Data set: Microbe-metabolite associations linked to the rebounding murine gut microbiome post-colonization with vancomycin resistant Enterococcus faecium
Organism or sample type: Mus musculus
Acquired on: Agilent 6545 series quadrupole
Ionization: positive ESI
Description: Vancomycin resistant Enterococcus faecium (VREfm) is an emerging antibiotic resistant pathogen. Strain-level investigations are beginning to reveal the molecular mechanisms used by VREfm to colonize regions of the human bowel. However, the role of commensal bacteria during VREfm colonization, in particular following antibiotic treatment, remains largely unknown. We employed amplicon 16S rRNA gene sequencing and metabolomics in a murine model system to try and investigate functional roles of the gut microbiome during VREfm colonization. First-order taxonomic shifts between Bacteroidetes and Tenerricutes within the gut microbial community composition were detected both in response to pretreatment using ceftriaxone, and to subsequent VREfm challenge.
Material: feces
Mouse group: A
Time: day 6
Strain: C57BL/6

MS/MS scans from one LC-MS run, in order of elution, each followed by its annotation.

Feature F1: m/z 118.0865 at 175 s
# LARGE [>30%]
58.065 [C3H8N+]; 59.073; 118.086 [precursor]
ID: Composition C5H12NO2+; not identified further. Confidence 1.00.

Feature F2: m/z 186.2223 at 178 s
# SMALL [<5%]
44.050 [C2H6N+]; 72.082; 97.030; 113.108; 124.100; 128.143 [C8H18N+]; 171.098
# MEDIUM [5-30%]
41.038 [C3H5+]; 74.096 [C4H12N+]; 86.097 [C5H12N+]; 140.119
# LARGE [>30%]
57.070 [C4H9+]; 130.159 [C8H20N+]; 186.222 [precursor]
ID: Composition C12H28N+; not identified further. Class: Organonitrogen compounds. Confidence 1.00.

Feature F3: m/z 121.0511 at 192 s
# SMALL [<5%]
43.029; 77.013
# MEDIUM [5-30%]
52.018 [C3H2N+]; 94.040 [C4H4N3+]; 121.051 [precursor]
# LARGE [>30%]
40.018 [C2H2N+]; 67.029 [C3H3N2+]
ID: Neutral formula C5H4N4 ([M+H]+); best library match Purine, SMILES c1ncc2nc[nH]c2n1. Compound class: Imidazopyrimidines.

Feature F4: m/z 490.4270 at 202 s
# MEDIUM [5-30%]
43.053; 55.054 [C4H7+]; 57.070 [C4H9+]; 69.069 [C5H9+]; 71.085 [C5H11+]; 83.085 [C6H11+]; 97.101 [C7H13+]; 111.116 [C8H15+]; 135.080 [C9H11O+]; 147.080 [C10H11O+]; 149.096 [C10H13O+]; 153.091 [C9H13O2+]
# LARGE [>30%]
165.091 [C10H13O2+]; 207.101 [C12H15O3+]
ID: [M+NH4]+, C31H52O3, CC(=O)Oc1c(C)c(C)c2c(c1C)CCC(C)(CCCC(C)CCCC(C)CCCC(C)C)O2, alpha-TOCHOPHERYL ACETATE [level 2] Chain, branch and double-bond positions are not determined.

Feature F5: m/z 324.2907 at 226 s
# MEDIUM [5-30%]
41.038 [C3H5+]; 45.033 [C2H5O+]; 57.069 [C4H9+]; 59.050 [C3H7O+]; 69.070 [C5H9+]; 79.054 [C6H7+]; 91.054 [C7H7+]; 93.070 [C7H9+]
# LARGE [>30%]
44.049 [C2H6N+]; 55.054 [C4H7+]; 62.060 [C2H8NO+]; 67.054 [C5H7+]; 81.069 [C6H9+]; 95.084 [C7H11+]
ID: NAE 18:2, C20H37NO2, [M+H]+; N-acylethanolamine by its class-specific fragments.
